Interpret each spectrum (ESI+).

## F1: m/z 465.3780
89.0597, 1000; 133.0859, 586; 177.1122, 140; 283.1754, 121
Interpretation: Likely formula C25H52O7 ([M+H]+, ion C25H53O7+). Likely class: Organooxygen compounds. Estimated probability 0.99. Retention 7.4 min.
Structure candidates for C25H52O7 [M+H]+, most likely first: CCCCCCCCCCCCCOCCOCCOCCOCCOCCOCCO 0.18 | CCCCCCCCCCCC(C)OCCOCCOCCOCCOCCOCCO (in silico) 0.09 | something else 0.73
Peak formulas, by exact mass: 283.1754 = C12H27O7+ loss of C13H26

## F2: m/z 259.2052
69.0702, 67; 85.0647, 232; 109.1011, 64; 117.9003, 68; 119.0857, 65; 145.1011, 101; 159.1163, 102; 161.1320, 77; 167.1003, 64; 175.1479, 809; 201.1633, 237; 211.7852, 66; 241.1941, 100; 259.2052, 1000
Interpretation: The ion is C18H27O+. Estimated probability 1.00. Retention 7.6 min.
Peak formulas, by exact mass: 69.0702 = C5H9+ loss of C13H18O | 85.0647 = C5H9O+ loss of C13H18 | 109.1011 = C8H13+ loss of C10H14O | 119.0857 = C9H11+ loss of C9H16O | 145.1011 = C11H13+ loss of C7H14O | 159.1163 = C12H15+ loss of C6H12O | 161.1320 = C12H17+ loss of C6H10O | 175.1479 = C13H19+ loss of C5H8O | 201.1633 = C15H21+ loss of C3H6O | 241.1941 = C18H25+ loss of H2O | 259.2052 = C18H27O+ precursor

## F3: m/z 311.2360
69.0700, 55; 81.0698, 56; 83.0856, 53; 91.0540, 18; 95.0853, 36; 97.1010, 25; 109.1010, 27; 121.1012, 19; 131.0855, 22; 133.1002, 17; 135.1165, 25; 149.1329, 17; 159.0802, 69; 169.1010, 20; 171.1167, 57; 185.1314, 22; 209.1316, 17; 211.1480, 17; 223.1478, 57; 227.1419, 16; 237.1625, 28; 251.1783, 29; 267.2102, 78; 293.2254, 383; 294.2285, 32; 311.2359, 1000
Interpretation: The ion is C22H31O+. Estimated probability 0.95. Retention 7.7 min.
Peak formulas, by exact mass: 69.0700 = C5H9+ | 81.0698 = C6H9+ | 83.0856 = C6H11+ | 91.0540 = C7H7+ | 95.0853 = C7H11+ | 97.1010 = C7H13+ | 109.1010 = C8H13+ | 121.1012 = C9H13+ loss of C13H18O | 131.0855 = C10H11+ loss of C12H20O | 133.1002 = C10H13+ loss of C12H18O | 135.1165 = C10H15+ loss of C12H16O | 149.1329 = C11H17+ loss of C11H14O | 159.0802 = C11H11O+ loss of C11H20 | 169.1010 = C13H13+ loss of C9H18O | 171.1167 = C13H15+ loss of C9H16O | 185.1314 = C14H17+ loss of C8H14O | 209.1316 = C16H17+ loss of C6H14O | 211.1480 = C16H19+ loss of C6H12O | 223.1478 = C17H19+ loss of C5H12O | 227.1419 = C16H19O+ loss of C6H12 | 251.1783 = C19H23+ loss of C3H8O | 267.2102 = C20H27+ loss of C2H4O | 293.2254 = C22H29+ loss of H2O | 311.2359 = C22H31O+ precursor

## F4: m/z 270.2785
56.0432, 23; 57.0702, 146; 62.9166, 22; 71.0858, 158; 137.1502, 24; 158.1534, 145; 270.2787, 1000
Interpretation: Likely formula C17H35NO ([M+H]+, ion C17H36NO+). Estimated probability 0.97. Retention 7.9 min.
Structure candidates for C17H35NO [M+H]+, most likely first: N,N-bis(2-ethylhexyl)formamide, CCCCC(CC)CN(C=O)CC(CC)CCCC 0.28 | N,N-dioctylformamide, CCCCCCCCN(C=O)CCCCCCCC 0.06 | N-octylnonanamide, CCCCCCCCNC(=O)CCCCCCCC 0.04 | something else 0.62
Peak formulas, by exact mass: 57.0702 = C4H9+ | 71.0858 = C5H11+ loss of C12H25NO | 158.1534 = C9H20NO+ loss of C8H16 | 270.2787 = C17H36NO+ precursor

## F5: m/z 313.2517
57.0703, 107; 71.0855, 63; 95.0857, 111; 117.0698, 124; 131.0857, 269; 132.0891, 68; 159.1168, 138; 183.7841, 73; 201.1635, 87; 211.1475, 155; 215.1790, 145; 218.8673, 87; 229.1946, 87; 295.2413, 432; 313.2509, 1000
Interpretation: The ion is C22H33O+. Estimated probability 1.00. Retention 7.9 min.
Peak formulas, by exact mass: 57.0703 = C4H9+ | 71.0855 = C5H11+ | 95.0857 = C7H11+ | 117.0698 = C9H9+ loss of C13H24O | 131.0857 = C10H11+ loss of C12H22O | 159.1168 = C12H15+ loss of C10H18O | 201.1635 = C15H21+ loss of C7H12O | 211.1475 = C16H19+ loss of C6H14O | 215.1790 = C16H23+ loss of C6H10O | 229.1946 = C17H25+ loss of C5H8O | 295.2413 = C22H31+ loss of H2O | 313.2509 = C22H33O+ precursor

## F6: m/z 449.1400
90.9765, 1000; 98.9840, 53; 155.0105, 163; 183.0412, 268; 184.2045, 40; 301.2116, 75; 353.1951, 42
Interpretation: Not annotated. Retention 8.2 min.

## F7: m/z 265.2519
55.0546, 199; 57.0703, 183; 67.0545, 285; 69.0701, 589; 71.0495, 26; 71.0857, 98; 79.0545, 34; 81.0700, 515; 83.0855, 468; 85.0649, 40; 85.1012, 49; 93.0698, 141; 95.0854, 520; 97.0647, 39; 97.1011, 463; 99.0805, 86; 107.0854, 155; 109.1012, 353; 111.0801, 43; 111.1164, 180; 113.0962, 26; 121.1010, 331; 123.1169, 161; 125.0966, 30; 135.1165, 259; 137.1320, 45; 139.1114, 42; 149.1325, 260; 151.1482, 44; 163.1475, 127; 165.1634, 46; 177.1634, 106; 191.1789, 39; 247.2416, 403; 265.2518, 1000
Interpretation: The ion is C18H33O+. Likely class: Fatty Acyls. Estimated probability 1.00. Retention 8.3 min.
Peak formulas, by exact mass: 55.0546 = C4H7+ | 57.0703 = C4H9+ | 67.0545 = C5H7+ loss of C13H26O | 69.0701 = C5H9+ loss of C13H24O | 71.0495 = C4H7O+ loss of C14H26 | 71.0857 = C5H11+ loss of C13H22O | 79.0545 = C6H7+ loss of C12H26O | 81.0700 = C6H9+ loss of C12H24O | 83.0855 = C6H11+ loss of C12H22O | 85.0649 = C5H9O+ loss of C13H24 | 85.1012 = C6H13+ loss of C12H20O | 93.0698 = C7H9+ loss of C11H24O | 95.0854 = C7H11+ loss of C11H22O | 97.0647 = C6H9O+ loss of C12H24 | 97.1011 = C7H13+ loss of C11H20O | 99.0805 = C6H11O+ loss of C12H22 | 107.0854 = C8H11+ loss of C10H22O | 109.1012 = C8H13+ loss of C10H20O | 111.0801 = C7H11O+ loss of C11H22 | 111.1164 = C8H15+ loss of C10H18O | 113.0962 = C7H13O+ loss of C11H20 | 121.1010 = C9H13+ loss of C9H20O | 123.1169 = C9H15+ loss of C9H18O | 125.0966 = C8H13O+ loss of C10H20 | 135.1165 = C10H15+ loss of C8H18O | 137.1320 = C10H17+ loss of C8H16O | 139.1114 = C9H15O+ loss of C9H18 | 149.1325 = C11H17+ loss of C7H16O | 151.1482 = C11H19+ loss of C7H14O | 163.1475 = C12H19+ loss of C6H14O | 165.1634 = C12H21+ loss of C6H12O | 177.1634 = C13H21+ loss of C5H12O | 191.1789 = C14H23+ loss of C4H10O | 247.2416 = C18H31+ loss of H2O | 265.2518 = C18H33O+ precursor

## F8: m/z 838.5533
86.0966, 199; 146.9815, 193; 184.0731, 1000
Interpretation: The ion is C46H81NO10P+. Likely class: Glycerophospholipids. Estimated probability 0.97. Retention 8.3 min.
Peak formulas, by exact mass: 86.0966 = C5H12N+ | 184.0731 = C5H15NO4P+

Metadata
Organism: Mus musculus
Instrument: Q Exactive
Preparation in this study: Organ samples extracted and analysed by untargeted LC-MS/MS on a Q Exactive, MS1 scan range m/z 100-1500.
Sex: female
Material: lung
Title: ABX 3D Mouse Plates 22-28
